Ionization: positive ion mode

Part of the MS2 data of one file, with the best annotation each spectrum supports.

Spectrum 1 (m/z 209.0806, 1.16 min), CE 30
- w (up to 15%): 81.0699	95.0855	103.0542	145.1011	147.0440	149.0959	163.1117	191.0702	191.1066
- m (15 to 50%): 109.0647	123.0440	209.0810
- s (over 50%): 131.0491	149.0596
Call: Composition C11H13O4+; not identified further. Estimated probability 1.00.
Peak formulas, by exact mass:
  209.0810 C11H13O4+ precursor
  191.0702 C11H11O3+ (H2O lost)
  149.0596 C9H9O2+ (C2H4O2 lost)
  147.0440 C9H7O2+ (C2H6O2 lost)
  131.0491 C9H7O+ (C2H6O3 lost)
  123.0440 C7H7O2+ (C4H6O2 lost)
  109.0647 C7H9O+
  103.0542 C8H7+
  95.0855 C7H11+
  81.0699 C6H9+

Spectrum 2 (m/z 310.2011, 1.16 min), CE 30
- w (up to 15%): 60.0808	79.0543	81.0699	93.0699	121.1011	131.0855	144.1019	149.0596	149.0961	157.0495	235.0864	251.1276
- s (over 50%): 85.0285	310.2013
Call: Level 3: CAR 10:3 | C17H27NO4 | [M+H]+.
Peak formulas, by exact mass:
  310.2013 C17H28NO4+ precursor
  251.1276 C14H19O4+ (C3H9N lost)
  149.0596 C9H9O2+
  121.1011 C9H13+
  93.0699 C7H9+
  85.0285 C4H5O2+
  81.0699 C6H9+
  60.0808 C3H10N+

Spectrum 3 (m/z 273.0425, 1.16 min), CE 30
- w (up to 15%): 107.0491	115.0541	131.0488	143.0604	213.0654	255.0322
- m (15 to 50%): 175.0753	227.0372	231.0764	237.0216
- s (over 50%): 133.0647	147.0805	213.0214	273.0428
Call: Composition C11H13O6S+; not identified further. Estimated probability 0.99.
Peak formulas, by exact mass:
  273.0428 C11H13O6S+ precursor
  255.0322 C11H11O5S+ (H2O lost)
  237.0216 C11H9O4S+ (2 H2O lost)
  227.0372 C10H11O4S+ (CH2O2 lost)
  213.0214 C9H9O4S+ (C2H4O2 lost)
  175.0753 C11H11O2+ (H2O4S lost)
  147.0805 C10H11O+
  133.0647 C9H9O+
  131.0488 C9H7O+
  115.0541 C9H7+
  107.0491 C7H7O+

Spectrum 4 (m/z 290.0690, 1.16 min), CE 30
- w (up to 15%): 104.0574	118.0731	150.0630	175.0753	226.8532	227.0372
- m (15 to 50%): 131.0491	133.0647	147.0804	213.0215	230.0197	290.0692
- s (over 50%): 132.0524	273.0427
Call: Composition C11H16NO6S+; not identified further. Another ion of the same compound would help confirm this. Estimated probability 0.94.
Peak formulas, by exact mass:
  290.0692 C11H16NO6S+ precursor
  273.0427 C11H13O6S+ (NH3 lost)
  227.0372 C10H11O4S+ (CH5NO2 lost)
  213.0215 C9H9O4S+ (C2H7NO2 lost)
  147.0804 C10H11O+
  133.0647 C9H9O+
  131.0491 C9H7O+

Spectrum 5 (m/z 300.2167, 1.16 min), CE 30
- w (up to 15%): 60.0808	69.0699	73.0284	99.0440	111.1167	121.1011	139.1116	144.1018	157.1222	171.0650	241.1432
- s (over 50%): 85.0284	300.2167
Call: [M+H]+ of CAR 9:1, C16H29NO4 (rule-based lipid annotation). The chain is known only by its carbons and double bonds.
Peak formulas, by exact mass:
  300.2167 C16H30NO4+ precursor
  241.1432 C13H21O4+ (C3H9N lost)
  139.1116 C9H15O+
  111.1167 C8H15+
  99.0440 C5H7O2+
  85.0284 C4H5O2+
  69.0699 C5H9+
  60.0808 C3H10N+

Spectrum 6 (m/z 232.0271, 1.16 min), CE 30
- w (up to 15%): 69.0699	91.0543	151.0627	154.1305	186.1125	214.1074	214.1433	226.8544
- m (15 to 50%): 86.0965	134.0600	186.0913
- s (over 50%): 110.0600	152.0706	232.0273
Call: Ion C8H10NO5S+, likely [M+H]+ of C8H9NO5S; structure open. Estimated probability 0.94.
Candidates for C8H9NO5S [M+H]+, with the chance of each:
  0.28 Paracetamol sulfate, CC(=O)Nc1ccc(OS(=O)(=O)O)cc1
  0.05 CC(=O)c1cc(N)ccc1OS(=O)(=O)O (in silico)
  0.67 none of these
Peak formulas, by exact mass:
  232.0273 C8H10NO5S+ precursor
  152.0706 C8H10NO2+ (SO3 lost)
  151.0627 C8H9NO2+•
  134.0600 C8H8NO+ (H2O4S lost)
  110.0600 C6H8NO+
  91.0543 C7H7+
  69.0699 C5H9+

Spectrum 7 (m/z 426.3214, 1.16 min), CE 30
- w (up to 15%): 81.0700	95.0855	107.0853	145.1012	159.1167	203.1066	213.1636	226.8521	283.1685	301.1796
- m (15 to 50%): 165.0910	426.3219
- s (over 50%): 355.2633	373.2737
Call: C24H40O5, [M+NH4]+: cholic acid or an isomer (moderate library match). CC(CCC(=O)O)C1CCC2C3C(O)CC4CC(O)CCC4(C)C3CC(O)C12C. Compound class: Steroids and steroid derivatives.
Peak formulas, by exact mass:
  426.3219 C24H44NO5+ precursor
  373.2737 C24H37O3+ (2 H2O + NH3 lost)
  355.2633 C24H35O2+ (H9NO3 lost)
  213.1636 C16H21+
  159.1167 C12H15+
  145.1012 C11H13+
  107.0853 C8H11+
  95.0855 C7H11+
  81.0700 C6H9+

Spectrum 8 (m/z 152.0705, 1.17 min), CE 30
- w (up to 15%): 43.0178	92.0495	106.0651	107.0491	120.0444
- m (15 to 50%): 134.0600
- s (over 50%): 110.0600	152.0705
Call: Composition C8H10NO2+; not identified further. Estimated probability 1.00.
Peak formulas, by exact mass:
  152.0705 C8H10NO2+ precursor
  134.0600 C8H8NO+ (H2O lost)
  110.0600 C6H8NO+ (C2H2O lost)
  43.0178 C2H3O+

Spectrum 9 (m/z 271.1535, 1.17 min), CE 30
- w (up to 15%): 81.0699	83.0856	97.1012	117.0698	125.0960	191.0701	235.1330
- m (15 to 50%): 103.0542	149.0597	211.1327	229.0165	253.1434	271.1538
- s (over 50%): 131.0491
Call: Best ion formula, uncertain: C14H23O5+. Estimated probability 0.89.
Peak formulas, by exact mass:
  271.1538 C14H23O5+ precursor
  253.1434 C14H21O4+ (H2O lost)
  235.1330 C14H19O3+ (2 H2O lost)
  211.1327 C12H19O3+ (C2H4O2 lost)
  191.0701 C11H11O3+ (C3H12O2 lost)
  149.0597 C9H9O2+
  131.0491 C9H7O+
  125.0960 C8H13O+
  117.0698 C9H9+
  103.0542 C8H7+
  97.1012 C7H13+
  83.0856 C6H11+
  81.0699 C6H9+

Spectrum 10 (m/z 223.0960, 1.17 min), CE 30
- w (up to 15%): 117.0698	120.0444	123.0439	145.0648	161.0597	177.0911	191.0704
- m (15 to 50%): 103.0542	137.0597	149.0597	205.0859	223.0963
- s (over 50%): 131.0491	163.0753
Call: Composition C12H15O4+; not identified further. Class: Phenols. Estimated probability 1.00.
Peak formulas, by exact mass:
  223.0963 C12H15O4+ precursor
  205.0859 C12H13O3+ (H2O lost)
  191.0704 C11H11O3+ (CH4O lost)
  177.0911 C11H13O2+ (CH2O2 lost)
  163.0753 C10H11O2+ (C2H4O2 lost)
  161.0597 C10H9O2+ (C2H6O2 lost)
  149.0597 C9H9O2+ (C3H6O2 lost)
  145.0648 C10H9O+ (C2H6O3 lost)
  137.0597 C8H9O2+ (C4H6O2 lost)
  131.0491 C9H7O+ (C3H8O3 lost)
  123.0439 C7H7O2+
  117.0698 C9H9+
  103.0542 C8H7+

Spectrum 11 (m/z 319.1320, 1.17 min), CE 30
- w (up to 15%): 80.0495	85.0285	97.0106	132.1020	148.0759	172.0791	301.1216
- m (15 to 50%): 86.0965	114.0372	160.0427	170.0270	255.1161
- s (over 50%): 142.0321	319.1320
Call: Formula only (level 4): C13H22N2O5S, [M+H]+.
Peak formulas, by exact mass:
  319.1320 C13H23N2O5S+ precursor
  301.1216 C13H21N2O4S+ (H2O lost)
  255.1161 C12H19N2O2S+ (CH2O2 + H2O lost)
  172.0791 C8H14NOS+
  170.0270 C7H8NO2S+
  160.0427 C6H10NO2S+
  148.0759 C9H10NO+
  142.0321 C6H8NOS+
  132.1020 C6H14NO2+
  114.0372 C5H8NS+
  97.0106 C5H5S+
  86.0965 C5H12N+
  85.0285 C4H5O2+
  80.0495 C5H6N+

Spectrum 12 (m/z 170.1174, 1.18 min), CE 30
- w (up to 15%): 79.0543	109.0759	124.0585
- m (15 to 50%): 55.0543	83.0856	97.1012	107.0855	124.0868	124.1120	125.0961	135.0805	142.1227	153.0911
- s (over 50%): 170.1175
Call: Composition C9H16NO2+; not identified further. Estimated probability 1.00.
Candidates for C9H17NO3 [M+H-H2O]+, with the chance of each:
  0.10 9-amino-9-oxononanoic acid, NC(=O)CCCCCCCC(=O)O
  0.90 none of these
Peak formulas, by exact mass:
  170.1175 C9H16NO2+ precursor
  153.0911 C9H13O2+ (NH3 lost)
  142.1227 C8H16NO+ (CO lost)
  135.0805 C9H11O+ (H2O + NH3 lost)
  125.0961 C8H13O+ (CH3NO lost)
  124.1120 C8H14N+ (CH2O2 lost)
  107.0855 C8H11+ (CH5NO2 lost)
  97.1012 C7H13+ (C2H3NO2 lost)
  83.0856 C6H11+ (C3H5NO2 lost)
  79.0543 C6H7+ (C3H9NO2 lost)
  55.0543 C4H7+

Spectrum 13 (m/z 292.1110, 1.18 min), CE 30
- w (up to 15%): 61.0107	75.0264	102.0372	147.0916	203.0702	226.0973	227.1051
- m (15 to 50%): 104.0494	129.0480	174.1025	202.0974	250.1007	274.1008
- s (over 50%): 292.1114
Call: Ion C14H18N3O2S+, likely [M+H]+ of C14H17N3O2S; structure open. Class: Azoles. Estimated probability 0.96.
Candidates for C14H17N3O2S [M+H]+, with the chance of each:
  0.15 CSCC(=O)Nc1c(C)n(C)n(-c2ccccc2)c1=O
  0.06 CSCc1c(NC(C)=O)c(=O)n(-c2ccccc2)n1C (in silico)
  0.79 none of these
Peak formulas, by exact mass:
  292.1114 C14H18N3O2S+ precursor
  274.1008 C14H16N3OS+ (H2O lost)
  250.1007 C12H16N3OS+ (C2H2O lost)
  227.1051 C13H13N3O+•
  226.0973 C13H12N3O+ (CH6OS lost)
  202.0974 C11H12N3O+ (C3H6OS lost)
  174.1025 C10H12N3+
  147.0916 C9H11N2+
  129.0480 C5H9N2S+
  104.0494 C7H6N+
  102.0372 C4H8NS+
  75.0264 C3H7S+
  61.0107 C2H5S+

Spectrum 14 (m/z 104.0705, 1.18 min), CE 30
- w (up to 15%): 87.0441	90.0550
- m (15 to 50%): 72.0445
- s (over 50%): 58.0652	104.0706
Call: Composition C4H10NO2+; not identified further. Possibly formed in the source. Estimated probability 1.00.
Peak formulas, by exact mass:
  104.0706 C4H10NO2+ precursor
  90.0550 C3H8NO2+ (CH2 lost)
  87.0441 C4H7O2+ (NH3 lost)
  72.0445 C3H6NO+ (CH4O lost)
  58.0652 C3H8N+ (CH2O2 lost)

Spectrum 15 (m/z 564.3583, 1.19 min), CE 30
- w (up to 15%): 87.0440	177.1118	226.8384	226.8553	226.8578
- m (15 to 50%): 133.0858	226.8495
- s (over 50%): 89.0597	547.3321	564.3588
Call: Best structure, with high confidence: dodecaethylene glycol, OCCOCCOCCOCCOCCOCCOCCOCCOCCOCCOCCOCCO (C24H50O13, [M+NH4]+). Class: Organooxygen compounds. Estimated probability 0.93.
Candidates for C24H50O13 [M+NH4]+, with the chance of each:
  0.93 dodecaethylene glycol, OCCOCCOCCOCCOCCOCCOCCOCCOCCOCCOCCOCCO
  0.07 none of these
Peak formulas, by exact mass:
  564.3588 C24H54NO13+ precursor
  547.3321 C24H51O13+ (NH3 lost)
  177.1118 C8H17O4+ (piece *CCOCCOCCOCCO)
  133.0858 C6H13O3+ (piece *CCOCCOCCO)
  89.0597 C4H9O2+ (piece *CCOCCO)
  87.0440 C4H7O2+

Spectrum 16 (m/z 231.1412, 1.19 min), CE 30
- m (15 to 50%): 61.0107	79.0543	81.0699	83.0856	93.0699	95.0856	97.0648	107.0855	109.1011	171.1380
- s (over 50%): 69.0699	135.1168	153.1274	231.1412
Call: Composition C12H23O2S+; not identified further. Estimated probability 0.99.
Peak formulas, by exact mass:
  231.1412 C12H23O2S+ precursor
  171.1380 C10H19O2+ (C2H4S lost)
  153.1274 C10H17O+ (C2H6OS lost)
  135.1168 C10H15+ (C2H8O2S lost)
  109.1011 C8H13+
  107.0855 C8H11+
  97.0648 C6H9O+
  95.0856 C7H11+
  93.0699 C7H9+
  83.0856 C6H11+
  81.0699 C6H9+
  79.0543 C6H7+
  69.0699 C5H9+
  61.0107 C2H5S+

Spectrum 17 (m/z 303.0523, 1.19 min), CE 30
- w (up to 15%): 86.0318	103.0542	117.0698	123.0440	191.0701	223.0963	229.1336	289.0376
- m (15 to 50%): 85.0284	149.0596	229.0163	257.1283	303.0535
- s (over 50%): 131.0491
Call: Composition C12H15O7S+; not identified further. Possibly formed in the source. Estimated probability 0.98.
Peak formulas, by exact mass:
  303.0535 C12H15O7S+ precursor
  289.0376 C11H13O7S+ (CH2 lost)
  229.0163 C9H9O5S+ (C3H6O2 lost)
  223.0963 C12H15O4+ (SO3 lost)
  191.0701 C11H11O3+
  149.0596 C9H9O2+
  131.0491 C9H7O+
  123.0440 C7H7O2+
  117.0698 C9H9+
  103.0542 C8H7+
  85.0284 C4H5O2+

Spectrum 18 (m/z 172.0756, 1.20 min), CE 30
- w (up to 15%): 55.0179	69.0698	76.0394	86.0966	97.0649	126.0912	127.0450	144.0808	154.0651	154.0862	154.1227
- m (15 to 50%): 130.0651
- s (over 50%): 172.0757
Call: Composition C11H10NO+; not identified further. Class: Indoles and derivatives. Estimated probability 1.00.
Peak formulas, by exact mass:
  172.0757 C11H10NO+ precursor
  144.0808 C10H10N+ (CO lost)
  130.0651 C9H8N+ (C2H2O lost)
  55.0179 C3H3O+

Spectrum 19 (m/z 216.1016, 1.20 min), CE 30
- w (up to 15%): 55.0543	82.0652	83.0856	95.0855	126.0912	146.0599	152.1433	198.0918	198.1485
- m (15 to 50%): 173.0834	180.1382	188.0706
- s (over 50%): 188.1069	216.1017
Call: Composition C13H14NO2+; not identified further. Estimated probability 0.96.
Peak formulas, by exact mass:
  216.1017 C13H14NO2+ precursor
  198.0918 C13H12NO+ (H2O lost)
  188.1069 C12H14NO+ (CO lost)
  188.0706 C11H10NO2+ (C2H4 lost)
  173.0834 C11H11NO+•
  146.0599 C9H8NO+ (C4H6O lost)
  95.0855 C7H11+
  82.0652 C5H8N+

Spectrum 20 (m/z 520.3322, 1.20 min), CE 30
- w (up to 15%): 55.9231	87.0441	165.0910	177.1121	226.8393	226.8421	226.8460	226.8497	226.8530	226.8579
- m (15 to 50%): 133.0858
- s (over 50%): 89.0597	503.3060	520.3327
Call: Formula C22H46O12, ion [M+NH4]+. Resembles undecaethylene glycol (OCCOCCOCCOCCOCCOCCOCCOCCOCCOCCOCCO) but not peak for peak; possibly an isomer. Belongs to Organooxygen compounds.
Peak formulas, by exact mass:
  520.3327 C22H50NO12+ precursor
  503.3060 C22H47O12+ (NH3 lost)
  177.1121 C8H17O4+
  133.0858 C6H13O3+
  89.0597 C4H9O2+
  87.0441 C4H7O2+

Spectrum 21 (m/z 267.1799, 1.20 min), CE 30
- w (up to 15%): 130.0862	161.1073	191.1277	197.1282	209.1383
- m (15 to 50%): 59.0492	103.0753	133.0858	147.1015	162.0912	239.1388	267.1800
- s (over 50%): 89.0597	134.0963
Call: Composition C12H27O6+; not identified further. Class: Organooxygen compounds. Estimated probability 1.00.
Peak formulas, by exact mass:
  267.1800 C12H27O6+ precursor
  209.1383 C9H21O5+ (C3H6O lost)
  191.1277 C9H19O4+ (C3H8O2 lost)
  147.1015 C7H15O3+
  133.0858 C6H13O3+
  103.0753 C5H11O2+
  89.0597 C4H9O2+
  59.0492 C3H7O+

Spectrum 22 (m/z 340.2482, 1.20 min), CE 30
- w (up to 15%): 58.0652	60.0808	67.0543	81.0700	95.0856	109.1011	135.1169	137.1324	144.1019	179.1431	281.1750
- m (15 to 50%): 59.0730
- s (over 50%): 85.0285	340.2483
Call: Level 3: CAR 12:2 | C19H33NO4 | [M+H]+.
Peak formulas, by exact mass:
  340.2483 C19H34NO4+ precursor
  281.1750 C16H25O4+ (C3H9N lost)
  144.1019 C7H14NO2+
  95.0856 C7H11+
  85.0285 C4H5O2+
  81.0700 C6H9+
  60.0808 C3H10N+
  58.0652 C3H8N+

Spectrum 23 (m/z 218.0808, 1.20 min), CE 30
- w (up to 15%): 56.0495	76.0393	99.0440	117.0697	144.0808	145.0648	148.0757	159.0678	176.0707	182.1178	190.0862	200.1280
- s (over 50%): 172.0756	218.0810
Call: Ion C12H12NO3+, likely [M+H]+ of C12H11NO3; structure open. Estimated probability 0.84.
Peak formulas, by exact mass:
  218.0810 C12H12NO3+ precursor
  190.0862 C11H12NO2+ (CO lost)
  172.0756 C11H10NO+ (CH2O2 lost)
  148.0757 C9H10NO+ (C3H2O2 lost)
  145.0648 C10H9O+ (C2H3NO2 lost)
  99.0440 C5H7O2+
  56.0495 C3H6N+

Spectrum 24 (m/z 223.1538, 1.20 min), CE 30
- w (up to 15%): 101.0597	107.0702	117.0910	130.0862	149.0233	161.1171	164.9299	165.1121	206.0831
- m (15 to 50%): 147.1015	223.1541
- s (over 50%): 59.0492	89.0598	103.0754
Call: Composition C10H23O5+; not identified further. Class: Organooxygen compounds. Estimated probability 1.00.
Peak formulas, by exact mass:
  223.1541 C10H23O5+ precursor
  165.1121 C7H17O4+ (C3H6O lost)
  161.1171 C8H17O3+ (C2H6O2 lost)
  147.1015 C7H15O3+ (C3H8O2 lost)
  117.0910 C6H13O2+
  107.0702 C4H11O3+
  103.0754 C5H11O2+
  89.0598 C4H9O2+
  59.0492 C3H7O+

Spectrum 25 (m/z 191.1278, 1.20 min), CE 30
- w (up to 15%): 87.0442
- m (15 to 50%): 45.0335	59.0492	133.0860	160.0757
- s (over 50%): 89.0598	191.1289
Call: Composition C9H19O4+; not identified further. Estimated probability 1.00.
Peak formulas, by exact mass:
  191.1289 C9H19O4+ precursor
  133.0860 C6H13O3+ (C3H6O lost)
  89.0598 C4H9O2+
  87.0442 C4H7O2+
  59.0492 C3H7O+
  45.0335 C2H5O+

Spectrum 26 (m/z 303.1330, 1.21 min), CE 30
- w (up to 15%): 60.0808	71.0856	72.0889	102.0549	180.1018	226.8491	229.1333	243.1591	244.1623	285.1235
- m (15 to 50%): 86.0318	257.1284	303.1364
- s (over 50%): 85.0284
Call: Composition C16H19N2O4+; not identified further. Estimated probability 0.98.
Candidates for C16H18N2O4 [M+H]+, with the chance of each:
  0.11 C=CC1=C(C)C(=CC2=C(C)C(CCC(=O)O)C(=O)N2)NC1=O
  0.89 none of these
Peak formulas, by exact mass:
  303.1364 C16H19N2O4+ precursor
  285.1235 C16H17N2O3+ (H2O lost)
  257.1284 C15H17N2O2+ (CH2O2 lost)
  229.1333 C14H17N2O+ (C2H2O3 lost)
  85.0284 C4H5O2+
  71.0856 C5H11+
  60.0808 C3H10N+

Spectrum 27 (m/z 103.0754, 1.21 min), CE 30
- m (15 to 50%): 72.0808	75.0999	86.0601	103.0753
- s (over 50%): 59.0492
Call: Composition C5H11O2+; not identified further. Possibly formed in the source. Estimated probability 0.97.
Peak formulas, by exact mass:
  103.0753 C5H11O2+ precursor
  59.0492 C3H7O+ (C2H4O lost)

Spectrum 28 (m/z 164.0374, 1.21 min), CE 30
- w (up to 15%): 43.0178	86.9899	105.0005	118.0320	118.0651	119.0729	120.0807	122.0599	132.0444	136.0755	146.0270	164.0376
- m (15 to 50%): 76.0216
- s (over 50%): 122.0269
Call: C5H9NO3S, seen as [M+H]+. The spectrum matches N-acetyl-l-cysteine, CC(O)=NC(CS)C(=O)O (MSI level 2). (Carboxylic acids and derivatives).
Peak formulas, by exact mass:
  164.0376 C5H10NO3S+ precursor
  146.0270 C5H8NO2S+ (H2O lost)
  122.0269 C3H8NO2S+ (C2H2O lost)
  118.0320 C4H8NOS+ (CH2O2 lost)
  105.0005 C3H5O2S+ (C2H5NO lost)
  86.9899 C3H3OS+ (C2H7NO2 lost)
  76.0216 C2H6NS+ (C3H4O3 lost)

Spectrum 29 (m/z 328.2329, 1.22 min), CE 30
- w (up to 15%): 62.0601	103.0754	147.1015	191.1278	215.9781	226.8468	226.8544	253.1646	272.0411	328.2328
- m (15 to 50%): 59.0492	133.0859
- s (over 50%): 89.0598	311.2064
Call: Ion C14H34NO7+, likely [M+NH4]+ of C14H30O7; structure open. Class: Organooxygen compounds. Estimated probability 0.95.
Candidates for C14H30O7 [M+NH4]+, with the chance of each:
  0.10 OCCCOCCOCCOCCOCCOCCCO
  0.05 OCCCOCCCOCCOCCOCCOCCO (in silico)
  0.04 CC(O)COC(C)COCCOCCOCCOCCO (in silico)
  0.81 none of these
Peak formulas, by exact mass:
  328.2328 C14H34NO7+ precursor
  311.2064 C14H31O7+ (NH3 lost)
  147.1015 C7H15O3+
  133.0859 C6H13O3+
  103.0754 C5H11O2+
  89.0598 C4H9O2+
  59.0492 C3H7O+

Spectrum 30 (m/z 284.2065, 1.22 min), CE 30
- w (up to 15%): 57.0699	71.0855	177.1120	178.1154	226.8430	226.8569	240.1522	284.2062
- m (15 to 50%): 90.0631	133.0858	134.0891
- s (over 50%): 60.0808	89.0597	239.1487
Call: Composition C12H30NO6+; not identified further. Another ion of the same compound would help confirm this. Estimated probability 0.97.
Peak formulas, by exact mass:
  284.2062 C12H30NO6+ precursor
  239.1487 C10H23O6+ (C2H7N lost)
  133.0858 C6H13O3+
  89.0597 C4H9O2+
  71.0855 C5H11+
  57.0699 C4H9+
